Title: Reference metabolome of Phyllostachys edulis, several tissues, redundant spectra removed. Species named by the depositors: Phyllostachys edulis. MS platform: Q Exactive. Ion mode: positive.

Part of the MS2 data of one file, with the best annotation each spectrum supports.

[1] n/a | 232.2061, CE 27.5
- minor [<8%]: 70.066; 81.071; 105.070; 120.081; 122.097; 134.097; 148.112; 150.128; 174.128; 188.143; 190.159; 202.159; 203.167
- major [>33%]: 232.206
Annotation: Composition C16H26N+; not identified further. Estimated probability 0.98.
Peak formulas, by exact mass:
- 232.206 C16H26N+ precursor
- 203.167 C14H21N+•
- 202.159 C14H20N+ (loss of C2H6)
- 190.159 C13H20N+ (loss of C3H6)
- 188.143 C13H18N+ (loss of C3H8)
- 174.128 C12H16N+ (loss of C4H10)
- 150.128 C10H16N+ (loss of C6H10)
- 148.112 C10H14N+ (loss of C6H12)
- 134.097 C9H12N+ (loss of C7H14)
- 122.097 C8H12N+ (loss of C8H14)
- 120.081 C8H10N+ (loss of C8H16)
- 105.070 C8H9+ (loss of C8H17N)
- 81.071 C6H9+ (loss of C10H17N)
- 70.066 C4H8N+ (loss of C12H18)

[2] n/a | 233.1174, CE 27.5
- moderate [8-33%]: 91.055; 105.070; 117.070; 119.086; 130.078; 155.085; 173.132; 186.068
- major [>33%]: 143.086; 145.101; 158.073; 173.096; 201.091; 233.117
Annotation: Composition C14H17O3+; not identified further. Estimated probability 1.00.
Peak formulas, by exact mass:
- 233.117 C14H17O3+ precursor
- 201.091 C13H13O2+ (loss of CH4O)
- 186.068 C12H10O2+•
- 173.096 C12H13O+ (loss of C2H4O2)
- 158.073 C11H10O+•
- 155.085 C12H11+ (loss of C2H6O3)
- 145.101 C11H13+ (loss of C3H4O3)
- 143.086 C11H11+ (loss of C3H6O3)
- 130.078 C10H10+•
- 119.086 C9H11+ (loss of C5H6O3)
- 117.070 C9H9+ (loss of C5H8O3)
- 105.070 C8H9+ (loss of C6H8O3)
- 91.055 C7H7+ (loss of C7H10O3)

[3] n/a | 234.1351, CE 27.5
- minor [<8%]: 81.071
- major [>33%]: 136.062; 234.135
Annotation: Composition C11H16N5O+; not identified further. Estimated probability 0.99.
Peak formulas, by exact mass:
- 234.135 C11H16N5O+ precursor
- 136.062 C5H6N5+ (loss of C6H10O)
- 81.071 C6H9+ (loss of C5H7N5O)

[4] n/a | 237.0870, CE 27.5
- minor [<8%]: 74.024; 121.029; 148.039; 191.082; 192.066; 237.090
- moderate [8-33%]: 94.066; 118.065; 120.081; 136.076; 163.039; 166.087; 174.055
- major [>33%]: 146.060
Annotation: Tentative: Formylkynurenine (C11H12N2O4, [M+H]+), C(N)(CC(=O)c1ccccc1NC=O)C(=O)O, or a close isomer.
Peak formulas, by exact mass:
- 192.066 C10H10NO3+ (loss of CH3NO)
- 191.082 C10H11N2O2+ (loss of CH2O2)
- 174.055 C10H8NO2+ (loss of CH5NO2)
- 148.039 C8H6NO2+ (loss of C3H7NO2)
- 146.060 C9H8NO+ (loss of C2H5NO3)
- 136.076 C8H10NO+ (loss of C3H3NO3)
- 118.065 C8H8N+ (loss of C3H5NO4)
- 94.066 C6H8N+ (loss of C5H5NO4)
- 74.024 C2H4NO2+ (loss of C9H9NO2)

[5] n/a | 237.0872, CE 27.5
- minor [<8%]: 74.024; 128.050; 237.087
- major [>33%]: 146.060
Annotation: Composition C11H13N2O4+; not identified further. Estimated probability 0.99.
Peak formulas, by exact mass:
- 237.087 C11H13N2O4+ precursor
- 146.060 C9H8NO+ (loss of C2H5NO3)
- 128.050 C9H6N+ (loss of C2H7NO4)
- 74.024 C2H4NO2+ (loss of C9H9NO2)
Structure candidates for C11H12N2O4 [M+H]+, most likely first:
- 3-(3-hydroxy-2-oxo-2,3-dihydro-1H-indol-3-yl)-alanine, NC(CC1(O)C(=O)Nc2ccccc21)C(=O)O (34%)
- O=C(O)C(Cc1c[nH]c2ccc(O)cc12)NO (6%)
- Formylkynurenine, NC(CC(=O)c1ccccc1NC=O)C(=O)O (4%)
- not listed (56%)

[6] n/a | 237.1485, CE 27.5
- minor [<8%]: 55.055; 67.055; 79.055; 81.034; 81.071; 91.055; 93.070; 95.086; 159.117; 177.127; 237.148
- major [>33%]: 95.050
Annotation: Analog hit: FA 18:3;O2 | [M+H-H2O]+ | delta -56.0626 | -C4H8. 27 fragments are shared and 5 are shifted. That gives C14H21O3+. The formula is firmer than the structure.
Peak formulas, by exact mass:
- 237.148 C14H21O3+ precursor
- 177.127 C12H17O+ (loss of C2H4O2)
- 159.117 C12H15+ (loss of C2H6O3)
- 95.086 C7H11+ (loss of C7H10O3)
- 95.050 C6H7O+ (loss of C8H14O2)
- 93.070 C7H9+ (loss of C7H12O3)
- 91.055 C7H7+ (loss of C7H14O3)
- 81.071 C6H9+ (loss of C8H12O3)
- 81.034 C5H5O+ (loss of C9H16O2)
- 79.055 C6H7+ (loss of C8H14O3)
- 67.055 C5H7+ (loss of C9H14O3)
- 55.055 C4H7+ (loss of C10H14O3)

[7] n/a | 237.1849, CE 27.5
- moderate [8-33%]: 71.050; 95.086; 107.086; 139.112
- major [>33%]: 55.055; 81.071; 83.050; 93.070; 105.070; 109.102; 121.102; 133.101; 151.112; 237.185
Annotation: Composition C15H25O2+; not identified further. Estimated probability 1.00.
Peak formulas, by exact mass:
- 237.185 C15H25O2+ precursor
- 151.112 C10H15O+ (loss of C5H10O)
- 139.112 C9H15O+ (loss of C6H10O)
- 133.101 C10H13+ (loss of C5H12O2)
- 121.102 C9H13+ (loss of C6H12O2)
- 109.102 C8H13+ (loss of C7H12O2)
- 107.086 C8H11+ (loss of C7H14O2)
- 105.070 C8H9+ (loss of C7H16O2)
- 95.086 C7H11+ (loss of C8H14O2)
- 93.070 C7H9+ (loss of C8H16O2)
- 83.050 C5H7O+ (loss of C10H18O)
- 81.071 C6H9+ (loss of C9H16O2)
- 71.050 C4H7O+ (loss of C11H18O)
- 55.055 C4H7+ (loss of C11H18O2)

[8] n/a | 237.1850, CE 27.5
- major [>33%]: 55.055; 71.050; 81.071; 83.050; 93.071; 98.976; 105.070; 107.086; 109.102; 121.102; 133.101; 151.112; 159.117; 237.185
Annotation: Composition C15H25O2+; not identified further. Estimated probability 1.00.
Peak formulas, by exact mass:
- 237.185 C15H25O2+ precursor
- 159.117 C12H15+ (loss of C3H10O2)
- 151.112 C10H15O+ (loss of C5H10O)
- 133.101 C10H13+ (loss of C5H12O2)
- 121.102 C9H13+ (loss of C6H12O2)
- 109.102 C8H13+ (loss of C7H12O2)
- 107.086 C8H11+ (loss of C7H14O2)
- 105.070 C8H9+ (loss of C7H16O2)
- 93.071 C7H9+ (loss of C8H16O2)
- 83.050 C5H7O+ (loss of C10H18O)
- 81.071 C6H9+ (loss of C9H16O2)
- 71.050 C4H7O+ (loss of C11H18O)
- 55.055 C4H7+ (loss of C11H18O2)

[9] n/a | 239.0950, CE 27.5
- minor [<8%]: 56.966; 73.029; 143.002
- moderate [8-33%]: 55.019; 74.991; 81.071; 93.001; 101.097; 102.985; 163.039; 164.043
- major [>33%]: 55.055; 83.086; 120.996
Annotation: No confident match or formula.

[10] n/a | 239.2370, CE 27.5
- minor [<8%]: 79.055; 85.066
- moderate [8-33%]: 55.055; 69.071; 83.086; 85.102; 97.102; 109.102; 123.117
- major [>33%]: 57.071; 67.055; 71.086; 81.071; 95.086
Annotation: Composition C16H31O+; not identified further. Estimated probability 1.00.
Peak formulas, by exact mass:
- 123.117 C9H15+ (loss of C7H16O)
- 109.102 C8H13+ (loss of C8H18O)
- 97.102 C7H13+ (loss of C9H18O)
- 95.086 C7H11+ (loss of C9H20O)
- 85.102 C6H13+ (loss of C10H18O)
- 85.066 C5H9O+ (loss of C11H22)
- 83.086 C6H11+ (loss of C10H20O)
- 81.071 C6H9+ (loss of C10H22O)
- 79.055 C6H7+ (loss of C10H24O)
- 71.086 C5H11+ (loss of C11H20O)
- 69.071 C5H9+ (loss of C11H22O)
- 67.055 C5H7+ (loss of C11H24O)
- 57.071 C4H9+ (loss of C12H22O)
- 55.055 C4H7+ (loss of C12H24O)

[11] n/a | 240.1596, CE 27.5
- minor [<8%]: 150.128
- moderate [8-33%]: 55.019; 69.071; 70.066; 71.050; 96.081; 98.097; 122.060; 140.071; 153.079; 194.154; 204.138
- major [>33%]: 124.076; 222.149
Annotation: Ion C13H22NO3+, likely [M+H]+ of C13H21NO3; structure open. Estimated probability 0.95.
Peak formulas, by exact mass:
- 222.149 C13H20NO2+ (loss of H2O)
- 204.138 C13H18NO+ (loss of 2 H2O)
- 194.154 C12H20NO+ (loss of CH2O2)
- 153.079 C8H11NO2+•
- 150.128 C10H16N+ (loss of C3H6O3)
- 140.071 C7H10NO2+ (loss of C6H12O)
- 124.076 C7H10NO+ (loss of C6H12O2)
- 122.060 C7H8NO+ (loss of C6H14O2)
- 98.097 C6H12N+ (loss of C7H10O3)
- 96.081 C6H10N+ (loss of C7H12O3)
- 71.050 C4H7O+ (loss of C9H15NO2)
- 70.066 C4H8N+ (loss of C9H14O3)
- 69.071 C5H9+ (loss of C8H13NO3)
- 55.019 C3H3O+ (loss of C10H19NO2)

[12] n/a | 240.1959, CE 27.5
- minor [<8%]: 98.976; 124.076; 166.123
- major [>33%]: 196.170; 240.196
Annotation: Composition C14H26NO2+; not identified further. Estimated probability 0.98.
Peak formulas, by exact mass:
- 240.196 C14H26NO2+ precursor
- 196.170 C12H22NO+ (loss of C2H4O)
- 166.123 C10H16NO+ (loss of C4H10O)
- 124.076 C7H10NO+ (loss of C7H16O)

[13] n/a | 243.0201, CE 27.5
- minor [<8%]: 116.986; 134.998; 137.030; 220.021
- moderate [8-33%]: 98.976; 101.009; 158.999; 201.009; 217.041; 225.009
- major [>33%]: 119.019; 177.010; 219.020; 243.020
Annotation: Unassigned.

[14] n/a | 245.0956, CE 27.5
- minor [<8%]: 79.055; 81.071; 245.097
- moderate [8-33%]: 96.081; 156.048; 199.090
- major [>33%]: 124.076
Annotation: Ion C10H17N2O3S+, likely [M+H]+ of C10H16N2O3S; structure open. Likely class: Carboxylic acids and derivatives. Estimated probability 0.86.
Peak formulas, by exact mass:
- 245.097 C10H17N2O3S+ precursor
- 199.090 C9H15N2OS+ (loss of CH2O2)
- 156.048 C7H10NOS+ (loss of C3H7NO2)
- 124.076 C7H10NO+ (loss of C3H7NO2S)
- 96.081 C6H10N+ (loss of C4H7NO3S)
- 81.071 C6H9+ (loss of C4H8N2O3S)
- 79.055 C6H7+ (loss of C4H10N2O3S)
Structure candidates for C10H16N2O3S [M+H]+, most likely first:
- NC(CSC1CC(=O)N2CCCC12)C(=O)O (in silico) (16%)
- CCC(C)(O)C(=CC#N)SCC(N)C(=O)O (3%)
- not listed (81%)

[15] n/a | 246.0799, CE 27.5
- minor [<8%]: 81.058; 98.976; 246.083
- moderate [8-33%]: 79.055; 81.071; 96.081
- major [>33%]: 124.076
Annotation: Composition C10H16NO4S+; not identified further. Estimated probability 0.97.
Peak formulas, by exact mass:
- 246.083 C10H16NO4S+ precursor
- 124.076 C7H10NO+ (loss of C3H6O3S)
- 96.081 C6H10N+ (loss of C4H6O4S)
- 81.071 C6H9+ (loss of C4H7NO4S)
- 79.055 C6H7+ (loss of C4H9NO4S)

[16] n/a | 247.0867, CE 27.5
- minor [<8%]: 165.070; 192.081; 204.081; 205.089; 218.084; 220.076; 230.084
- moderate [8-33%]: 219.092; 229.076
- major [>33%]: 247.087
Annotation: Ion C16H11N2O+, likely [M+H]+ of C16H10N2O; structure open. Estimated probability 0.98.
Peak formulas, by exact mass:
- 247.087 C16H11N2O+ precursor
- 230.084 C16H10N2+•
- 229.076 C16H9N2+ (loss of H2O)
- 220.076 C15H10NO+ (loss of HCN)
- 219.092 C15H11N2+ (loss of CO)
- 218.084 C15H10N2+•
- 204.081 C15H10N+ (loss of HNCO)
- 192.081 C14H10N+ (loss of C2HNO)
- 165.070 C13H9+ (loss of C3H2N2O)
Structure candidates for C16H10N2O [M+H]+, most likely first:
- O=C1Nc2ccccc2C1=C1C=Nc2ccccc21 (in silico) (14%)
- O=C1Nc2ccccc2C1=C1C=c2ccccc2=N1 (in silico) (4%)
- not listed (82%)

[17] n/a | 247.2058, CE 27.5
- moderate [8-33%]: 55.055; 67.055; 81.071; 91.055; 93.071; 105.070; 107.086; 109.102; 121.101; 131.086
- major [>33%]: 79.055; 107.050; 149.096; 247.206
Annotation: Composition C17H27O+; not identified further. Estimated probability 1.00.
Peak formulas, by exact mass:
- 247.206 C17H27O+ precursor
- 149.096 C10H13O+ (loss of C7H14)
- 131.086 C10H11+ (loss of C7H16O)
- 121.101 C9H13+ (loss of C8H14O)
- 109.102 C8H13+ (loss of C9H14O)
- 107.086 C8H11+ (loss of C9H16O)
- 107.050 C7H7O+ (loss of C10H20)
- 105.070 C8H9+ (loss of C9H18O)
- 93.071 C7H9+ (loss of C10H18O)
- 91.055 C7H7+ (loss of C10H20O)
- 81.071 C6H9+ (loss of C11H18O)
- 79.055 C6H7+ (loss of C11H20O)
- 67.055 C5H7+ (loss of C12H20O)
- 55.055 C4H7+ (loss of C13H20O)

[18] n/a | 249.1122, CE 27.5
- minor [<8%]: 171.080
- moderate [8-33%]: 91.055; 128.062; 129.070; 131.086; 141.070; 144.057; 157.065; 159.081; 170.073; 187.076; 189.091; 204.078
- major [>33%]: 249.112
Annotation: Composition C14H17O4+; not identified further. Estimated probability 1.00.
Peak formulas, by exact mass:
- 249.112 C14H17O4+ precursor
- 204.078 C12H12O3+•
- 189.091 C12H13O2+ (loss of C2H4O2)
- 187.076 C12H11O2+ (loss of C2H6O2)
- 171.080 C12H11O+ (loss of C2H6O3)
- 170.073 C12H10O+•
- 159.081 C11H11O+ (loss of C3H6O3)
- 157.065 C11H9O+ (loss of C3H8O3)
- 144.057 C10H8O+•
- 141.070 C11H9+ (loss of C3H8O4)
- 131.086 C10H11+ (loss of C4H6O4)
- 129.070 C10H9+ (loss of C4H8O4)
- 128.062 C10H8+•
- 91.055 C7H7+ (loss of C7H10O4)

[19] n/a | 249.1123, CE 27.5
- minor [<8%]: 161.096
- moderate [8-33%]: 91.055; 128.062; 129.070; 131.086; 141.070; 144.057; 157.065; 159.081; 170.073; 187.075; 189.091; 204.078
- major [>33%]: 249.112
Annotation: Composition C14H17O4+; not identified further. Estimated probability 1.00.
Peak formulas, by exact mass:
- 249.112 C14H17O4+ precursor
- 204.078 C12H12O3+•
- 189.091 C12H13O2+ (loss of C2H4O2)
- 187.075 C12H11O2+ (loss of C2H6O2)
- 170.073 C12H10O+•
- 161.096 C11H13O+ (loss of C3H4O3)
- 159.081 C11H11O+ (loss of C3H6O3)
- 157.065 C11H9O+ (loss of C3H8O3)
- 144.057 C10H8O+•
- 141.070 C11H9+ (loss of C3H8O4)
- 131.086 C10H11+ (loss of C4H6O4)
- 129.070 C10H9+ (loss of C4H8O4)
- 128.062 C10H8+•
- 91.055 C7H7+ (loss of C7H10O4)

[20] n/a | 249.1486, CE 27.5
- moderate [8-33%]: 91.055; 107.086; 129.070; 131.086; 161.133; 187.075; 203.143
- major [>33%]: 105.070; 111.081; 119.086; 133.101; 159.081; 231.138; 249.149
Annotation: Ion C15H21O3+, likely [M+H]+ of C15H20O3; structure open. Estimated probability 0.84.
Peak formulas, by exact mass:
- 249.149 C15H21O3+ precursor
- 231.138 C15H19O2+ (loss of H2O)
- 203.143 C14H19O+ (loss of CH2O2)
- 187.075 C12H11O2+ (loss of C3H10O)
- 161.133 C12H17+ (loss of C3H4O3)
- 159.081 C11H11O+ (loss of C4H10O2)
- 133.101 C10H13+ (loss of C5H8O3)
- 131.086 C10H11+ (loss of C5H10O3)
- 129.070 C10H9+ (loss of C5H12O3)
- 119.086 C9H11+ (loss of C6H10O3)
- 111.081 C7H11O+ (loss of C8H10O2)
- 107.086 C8H11+ (loss of C7H10O3)
- 105.070 C8H9+ (loss of C7H12O3)
- 91.055 C7H7+ (loss of C8H14O3)

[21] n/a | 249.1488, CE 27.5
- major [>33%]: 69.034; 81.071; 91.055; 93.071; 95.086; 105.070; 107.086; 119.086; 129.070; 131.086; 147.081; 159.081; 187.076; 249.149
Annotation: Composition C15H21O3+; not identified further. Estimated probability 1.00.
Peak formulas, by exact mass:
- 249.149 C15H21O3+ precursor
- 187.076 C12H11O2+ (loss of C3H10O)
- 159.081 C11H11O+ (loss of C4H10O2)
- 147.081 C10H11O+ (loss of C5H10O2)
- 131.086 C10H11+ (loss of C5H10O3)
- 129.070 C10H9+ (loss of C5H12O3)
- 119.086 C9H11+ (loss of C6H10O3)
- 107.086 C8H11+ (loss of C7H10O3)
- 105.070 C8H9+ (loss of C7H12O3)
- 95.086 C7H11+ (loss of C8H10O3)
- 93.071 C7H9+ (loss of C8H12O3)
- 91.055 C7H7+ (loss of C8H14O3)
- 81.071 C6H9+ (loss of C9H12O3)
- 69.034 C4H5O+ (loss of C11H16O2)

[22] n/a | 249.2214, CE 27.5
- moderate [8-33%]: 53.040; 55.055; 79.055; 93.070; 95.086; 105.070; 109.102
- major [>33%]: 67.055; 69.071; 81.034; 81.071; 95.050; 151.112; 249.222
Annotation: Composition C17H29O+; not identified further. Estimated probability 1.00.
Peak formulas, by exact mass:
- 249.222 C17H29O+ precursor
- 151.112 C10H15O+ (loss of C7H14)
- 109.102 C8H13+ (loss of C9H16O)
- 105.070 C8H9+ (loss of C9H20O)
- 95.086 C7H11+ (loss of C10H18O)
- 95.050 C6H7O+ (loss of C11H22)
- 93.070 C7H9+ (loss of C10H20O)
- 81.071 C6H9+ (loss of C11H20O)
- 81.034 C5H5O+ (loss of C12H24)
- 79.055 C6H7+ (loss of C11H22O)
- 69.071 C5H9+ (loss of C12H20O)
- 67.055 C5H7+ (loss of C12H22O)
- 55.055 C4H7+ (loss of C13H22O)
- 53.040 C4H5+ (loss of C13H24O)

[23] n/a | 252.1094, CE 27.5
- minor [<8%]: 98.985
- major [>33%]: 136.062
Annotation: Deoxyadenosine, C10H13N5O3, [M+H]+, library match (level 2). SMILES Nc1ncnc2c1ncn2C1CC(O)C(CO)O1 The isomer 5'-deoxyadenosine (CC1OC(n2cnc3c(N)ncnc32)C(O)C1O) fits about as well.
Peak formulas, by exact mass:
- 136.062 C5H6N5+ (loss of C5H8O3)

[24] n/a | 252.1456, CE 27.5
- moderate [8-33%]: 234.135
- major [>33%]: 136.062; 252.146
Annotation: Ion C11H18N5O2+, likely [M+H]+ of C11H17N5O2; structure open. Likely class: Imidazopyrimidines. Estimated probability 0.87.
Peak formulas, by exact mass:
- 252.146 C11H18N5O2+ precursor
- 234.135 C11H16N5O+ (loss of H2O)
- 136.062 C5H6N5+ (loss of C6H12O2)

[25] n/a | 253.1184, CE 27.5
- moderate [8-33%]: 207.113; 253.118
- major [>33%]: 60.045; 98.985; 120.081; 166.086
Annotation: [M+H]+ of C12H16N2O4: Ser-phe, NC(CO)C(=O)NC(Cc1ccccc1)C(=O)O, or an isomer much like it. Estimated probability 0.92.
Peak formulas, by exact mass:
- 253.118 C12H17N2O4+ precursor
- 207.113 C11H15N2O2+ (loss of CH2O2)
- 166.086 C9H12NO2+ (loss of C3H5NO2)
- 120.081 C8H10N+ (loss of C4H7NO4)
- 60.045 C2H6NO+ (loss of C10H11NO3)
Structure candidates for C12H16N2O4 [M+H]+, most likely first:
- Ser-phe, NC(CO)C(=O)NC(Cc1ccccc1)C(=O)O (92%)
- not listed (8%)

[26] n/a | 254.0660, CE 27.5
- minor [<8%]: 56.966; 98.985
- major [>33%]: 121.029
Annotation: Composition C11H12NO6+; not identified further. Estimated probability 1.00.
Peak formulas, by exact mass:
- 121.029 C7H5O2+ (loss of C4H7NO4)

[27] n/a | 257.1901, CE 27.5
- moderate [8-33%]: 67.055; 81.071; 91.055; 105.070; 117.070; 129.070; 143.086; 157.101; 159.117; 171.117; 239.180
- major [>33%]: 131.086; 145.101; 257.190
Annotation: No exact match. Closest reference: Androsterone, CC12CCC3C(CCC4CC(O)CCC43C)C1CCC2=O ([M+H-H2O]+ 273.2213), shifted by -16.0313 (-CH4). (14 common, 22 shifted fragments) Ion formula C18H25O+. The scaffold is a hypothesis.
Peak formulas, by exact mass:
- 257.190 C18H25O+ precursor
- 239.180 C18H23+ (loss of H2O)
- 171.117 C13H15+ (loss of C5H10O)
- 159.117 C12H15+ (loss of C6H10O)
- 157.101 C12H13+ (loss of C6H12O)
- 145.101 C11H13+ (loss of C7H12O)
- 143.086 C11H11+ (loss of C7H14O)
- 131.086 C10H11+ (loss of C8H14O)
- 129.070 C10H9+ (loss of C8H16O)
- 117.070 C9H9+ (loss of C9H16O)
- 105.070 C8H9+ (loss of C10H16O)
- 91.055 C7H7+ (loss of C11H18O)
- 81.071 C6H9+ (loss of C12H16O)
- 67.055 C5H7+ (loss of C13H18O)

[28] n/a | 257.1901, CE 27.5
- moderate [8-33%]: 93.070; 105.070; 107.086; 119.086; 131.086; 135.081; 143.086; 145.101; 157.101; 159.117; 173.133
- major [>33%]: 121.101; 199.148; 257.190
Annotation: Composition C18H25O+; not identified further. Likely class: Prenol lipids. Estimated probability 1.00.
Peak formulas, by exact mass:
- 257.190 C18H25O+ precursor
- 199.148 C15H19+ (loss of C3H6O)
- 173.133 C13H17+ (loss of C5H8O)
- 159.117 C12H15+ (loss of C6H10O)
- 157.101 C12H13+ (loss of C6H12O)
- 145.101 C11H13+ (loss of C7H12O)
- 143.086 C11H11+ (loss of C7H14O)
- 135.081 C9H11O+ (loss of C9H14)
- 131.086 C10H11+ (loss of C8H14O)
- 121.101 C9H13+ (loss of C9H12O)
- 119.086 C9H11+ (loss of C9H14O)
- 107.086 C8H11+ (loss of C10H14O)
- 105.070 C8H9+ (loss of C10H16O)
- 93.070 C7H9+ (loss of C11H16O)

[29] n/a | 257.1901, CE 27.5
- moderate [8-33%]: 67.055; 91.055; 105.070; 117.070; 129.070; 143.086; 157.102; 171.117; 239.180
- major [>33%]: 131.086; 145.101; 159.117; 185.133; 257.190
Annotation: Composition C18H25O+; not identified further. Estimated probability 1.00.
Peak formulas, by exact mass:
- 257.190 C18H25O+ precursor
- 239.180 C18H23+ (loss of H2O)
- 185.133 C14H17+ (loss of C4H8O)
- 171.117 C13H15+ (loss of C5H10O)
- 159.117 C12H15+ (loss of C6H10O)
- 157.102 C12H13+ (loss of C6H12O)
- 145.101 C11H13+ (loss of C7H12O)
- 143.086 C11H11+ (loss of C7H14O)
- 131.086 C10H11+ (loss of C8H14O)
- 129.070 C10H9+ (loss of C8H16O)
- 117.070 C9H9+ (loss of C9H16O)
- 105.070 C8H9+ (loss of C10H16O)
- 91.055 C7H7+ (loss of C11H18O)
- 67.055 C5H7+ (loss of C13H18O)

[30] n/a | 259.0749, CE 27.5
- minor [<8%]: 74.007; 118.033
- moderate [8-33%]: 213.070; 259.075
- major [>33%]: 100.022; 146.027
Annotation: Composition C10H15N2O4S+; not identified further. Estimated probability 0.99.
Peak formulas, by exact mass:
- 259.075 C10H15N2O4S+ precursor
- 213.070 C9H13N2O2S+ (loss of CH2O2)
- 146.027 C5H8NO2S+ (loss of C5H7NO2)
- 118.033 C4H8NOS+ (loss of C6H7NO3)
- 100.022 C4H6NS+ (loss of C6H9NO4)
- 74.007 C2H4NS+ (loss of C8H11NO4)

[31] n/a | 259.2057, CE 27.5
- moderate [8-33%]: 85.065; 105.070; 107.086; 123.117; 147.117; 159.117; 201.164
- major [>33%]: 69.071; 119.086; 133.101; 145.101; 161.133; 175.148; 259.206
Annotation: Composition C18H27O+; not identified further. Estimated probability 1.00.
Peak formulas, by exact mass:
- 259.206 C18H27O+ precursor
- 201.164 C15H21+ (loss of C3H6O)
- 175.148 C13H19+ (loss of C5H8O)
- 161.133 C12H17+ (loss of C6H10O)
- 159.117 C12H15+ (loss of C6H12O)
- 147.117 C11H15+ (loss of C7H12O)
- 145.101 C11H13+ (loss of C7H14O)
- 133.101 C10H13+ (loss of C8H14O)
- 123.117 C9H15+ (loss of C9H12O)
- 119.086 C9H11+ (loss of C9H16O)
- 107.086 C8H11+ (loss of C10H16O)
- 105.070 C8H9+ (loss of C10H18O)
- 85.065 C5H9O+ (loss of C13H18)
- 69.071 C5H9+ (loss of C13H18O)

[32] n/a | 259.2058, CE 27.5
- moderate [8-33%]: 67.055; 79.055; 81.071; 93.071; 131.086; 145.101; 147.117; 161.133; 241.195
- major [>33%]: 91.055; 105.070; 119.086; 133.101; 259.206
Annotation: Composition C18H27O+; not identified further. Estimated probability 1.00.
Peak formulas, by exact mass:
- 259.206 C18H27O+ precursor
- 241.195 C18H25+ (loss of H2O)
- 161.133 C12H17+ (loss of C6H10O)
- 147.117 C11H15+ (loss of C7H12O)
- 145.101 C11H13+ (loss of C7H14O)
- 133.101 C10H13+ (loss of C8H14O)
- 131.086 C10H11+ (loss of C8H16O)
- 119.086 C9H11+ (loss of C9H16O)
- 105.070 C8H9+ (loss of C10H18O)
- 93.071 C7H9+ (loss of C11H18O)
- 91.055 C7H7+ (loss of C11H20O)
- 81.071 C6H9+ (loss of C12H18O)
- 79.055 C6H7+ (loss of C12H20O)
- 67.055 C5H7+ (loss of C13H20O)

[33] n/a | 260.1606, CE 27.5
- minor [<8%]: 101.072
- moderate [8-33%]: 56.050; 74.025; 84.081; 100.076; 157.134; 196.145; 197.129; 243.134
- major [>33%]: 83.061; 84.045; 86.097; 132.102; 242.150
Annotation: Ion C11H22N3O4+, likely [M+H]+ of C11H21N3O4; structure open. Likely class: Carboxylic acids and derivatives. Estimated probability 0.96.
Peak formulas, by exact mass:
- 243.134 C11H19N2O4+ (loss of NH3)
- 242.150 C11H20N3O3+ (loss of H2O)
- 197.129 C10H17N2O2+ (loss of CH5NO2)
- 196.145 C10H18N3O+ (loss of CH2O2 + H2O)
- 157.134 C8H17N2O+ (loss of C3H5NO3)
- 132.102 C6H14NO2+ (loss of C5H8N2O2)
- 101.072 C4H9N2O+ (loss of C7H13NO3)
- 100.076 C5H10NO+ (loss of C6H12N2O3)
- 86.097 C5H12N+ (loss of C6H10N2O4)
- 84.081 C5H10N+ (loss of C6H12N2O4)
- 84.045 C4H6NO+ (loss of C7H16N2O3)
- 83.061 C4H7N2+ (loss of C7H15NO4)
- 74.025 C2H4NO2+ (loss of C9H18N2O2)
- 56.050 C3H6N+
Structure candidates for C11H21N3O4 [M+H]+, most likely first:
- Gln-Ile, CCC(C)C(NC(=O)C(N)CCC(N)=O)C(=O)O (10%)
- Gln-Leu, CC(C)CC(NC(=O)C(N)CCC(N)=O)C(=O)O (6%)
- not listed (84%)
